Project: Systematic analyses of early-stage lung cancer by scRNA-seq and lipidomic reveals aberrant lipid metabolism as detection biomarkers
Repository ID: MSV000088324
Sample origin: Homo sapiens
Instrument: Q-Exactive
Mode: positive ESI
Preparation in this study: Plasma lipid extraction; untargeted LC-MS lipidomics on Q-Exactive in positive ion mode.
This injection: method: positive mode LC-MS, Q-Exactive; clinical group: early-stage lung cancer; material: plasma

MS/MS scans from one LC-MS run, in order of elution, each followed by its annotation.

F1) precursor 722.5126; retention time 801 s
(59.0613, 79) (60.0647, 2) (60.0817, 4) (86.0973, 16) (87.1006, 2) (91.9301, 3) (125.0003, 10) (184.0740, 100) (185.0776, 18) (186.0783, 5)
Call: Fragments: 125.0003 C2H6O4P+, 86.0973 C5H12N+, 60.0817 C3H10N+. Formula only (level 4): ion C41H73NO7P+; adduct uncertain.

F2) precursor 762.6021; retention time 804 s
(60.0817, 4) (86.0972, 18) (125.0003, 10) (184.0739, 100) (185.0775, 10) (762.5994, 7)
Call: Fragment formulas: 125.0003 C2H6O4P+, 86.0972 C5H12N+. [M+H]+ of PC 34:0, C42H84NO8P (rule-based lipid annotation).

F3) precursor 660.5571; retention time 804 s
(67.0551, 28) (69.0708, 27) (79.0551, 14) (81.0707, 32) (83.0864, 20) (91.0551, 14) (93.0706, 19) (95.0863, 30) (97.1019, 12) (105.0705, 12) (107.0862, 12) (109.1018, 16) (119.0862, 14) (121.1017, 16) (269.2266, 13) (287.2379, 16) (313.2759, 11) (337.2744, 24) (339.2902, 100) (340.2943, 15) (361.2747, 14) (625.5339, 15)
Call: Fragments: 339.2902 C21H39O3+, 81.0707 C6H9+. Ion formula C41H74NO5+; adduct and structure open. Likely class: Glycerolipids.

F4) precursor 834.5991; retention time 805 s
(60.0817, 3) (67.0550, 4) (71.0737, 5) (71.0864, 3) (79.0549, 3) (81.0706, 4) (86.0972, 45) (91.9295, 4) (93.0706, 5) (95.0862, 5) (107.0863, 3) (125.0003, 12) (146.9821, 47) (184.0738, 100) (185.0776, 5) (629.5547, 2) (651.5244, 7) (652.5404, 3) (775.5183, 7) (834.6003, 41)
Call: Main product ions: 125.0003 C2H6O4P+, 86.0972 C5H12N+. Lipid PC 40:6 (C48H84NO8P, [M+H]+); chains and positions are not fixed.

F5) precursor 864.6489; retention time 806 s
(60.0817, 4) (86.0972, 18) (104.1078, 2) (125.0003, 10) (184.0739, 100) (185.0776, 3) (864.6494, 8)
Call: Peaks explained: 125.0003 C2H6O4P+, 86.0972 C5H12N+. [M+H]+ of PC 42:5, C50H90NO8P (rule-based lipid annotation).

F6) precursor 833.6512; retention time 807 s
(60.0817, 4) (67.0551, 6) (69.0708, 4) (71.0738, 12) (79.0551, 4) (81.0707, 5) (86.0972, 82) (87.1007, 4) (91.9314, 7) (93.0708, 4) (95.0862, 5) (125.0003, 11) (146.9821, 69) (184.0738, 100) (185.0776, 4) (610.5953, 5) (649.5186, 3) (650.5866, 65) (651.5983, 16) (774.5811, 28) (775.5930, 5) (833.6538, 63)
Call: Peaks explained: 774.5811 C44H82NNaO6P+, 95.0862 C7H11+, 86.0972 C5H12N+, 81.0707 C6H9+, 67.0551 C5H7+. Ion formula C47H91N2NaO6P+; adduct and structure open.

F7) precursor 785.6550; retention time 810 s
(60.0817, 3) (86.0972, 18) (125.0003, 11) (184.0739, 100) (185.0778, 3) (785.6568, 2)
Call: Main product ions: 125.0003 C2H6O4P+, 86.0972 C5H12N+. [M+H]+ of SM 40:2;O2, C45H89N2O6P (rule-based lipid annotation). Sum composition; the individual chains are not resolved.

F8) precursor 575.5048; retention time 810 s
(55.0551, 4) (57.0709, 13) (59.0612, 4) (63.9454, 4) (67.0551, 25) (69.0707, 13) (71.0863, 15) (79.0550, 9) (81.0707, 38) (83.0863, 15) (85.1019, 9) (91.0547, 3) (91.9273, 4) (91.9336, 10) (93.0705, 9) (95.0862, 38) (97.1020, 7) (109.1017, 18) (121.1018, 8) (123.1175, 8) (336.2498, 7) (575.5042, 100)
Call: Main product ions: 95.0862 C7H11+, 81.0707 C6H9+, 67.0551 C5H7+. Ion formula C37H67O4+; adduct and structure open.

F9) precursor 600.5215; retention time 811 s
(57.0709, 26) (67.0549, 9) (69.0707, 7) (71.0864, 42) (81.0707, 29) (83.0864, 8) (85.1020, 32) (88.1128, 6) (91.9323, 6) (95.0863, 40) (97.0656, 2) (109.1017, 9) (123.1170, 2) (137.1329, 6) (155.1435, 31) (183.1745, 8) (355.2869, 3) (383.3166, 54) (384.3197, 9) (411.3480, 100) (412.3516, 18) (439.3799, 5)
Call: Main product ions: 411.3480 C25H47O4+, 383.3166 C23H43O4+. triacylglycerol; TG 32:0; C35H66O6; [M+NH4]+.

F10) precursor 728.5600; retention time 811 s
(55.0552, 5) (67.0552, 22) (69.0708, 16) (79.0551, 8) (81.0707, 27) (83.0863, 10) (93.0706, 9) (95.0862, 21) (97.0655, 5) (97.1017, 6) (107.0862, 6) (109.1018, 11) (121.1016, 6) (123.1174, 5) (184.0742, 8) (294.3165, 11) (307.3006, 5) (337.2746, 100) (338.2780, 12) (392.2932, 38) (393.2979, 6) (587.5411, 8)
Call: Fragments: 392.2932 C20H43NO4P+, 337.2746 C21H37O3+. Ion formula C41H79NO7P+; adduct and structure open. Likely class: Glycerophospholipids.

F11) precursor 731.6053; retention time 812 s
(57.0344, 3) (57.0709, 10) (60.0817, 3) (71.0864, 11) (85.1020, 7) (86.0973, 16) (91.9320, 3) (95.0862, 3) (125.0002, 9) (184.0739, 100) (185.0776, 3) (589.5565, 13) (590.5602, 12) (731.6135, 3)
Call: Main product ions: 125.0002 C2H6O4P+, 86.0973 C5H12N+, 85.1020 C6H13+, 71.0864 C5H11+, 57.0709 C4H9+. sphingomyelin; SM 36:1;O2; C41H83N2O6P; [M+H]+.

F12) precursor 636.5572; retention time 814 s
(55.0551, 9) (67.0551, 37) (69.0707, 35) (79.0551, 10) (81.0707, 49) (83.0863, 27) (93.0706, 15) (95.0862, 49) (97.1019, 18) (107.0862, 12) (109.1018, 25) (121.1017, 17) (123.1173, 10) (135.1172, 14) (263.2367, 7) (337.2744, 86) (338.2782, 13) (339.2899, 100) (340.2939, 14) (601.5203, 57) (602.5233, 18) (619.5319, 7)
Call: Fragments: 601.5203 C39H69O4+, 339.2899 C21H39O3+, 337.2744 C21H37O3+, 81.0707 C6H9+. diacylglycerol; DG 18:1_18:2; C39H70O5; [M+NH4]+.
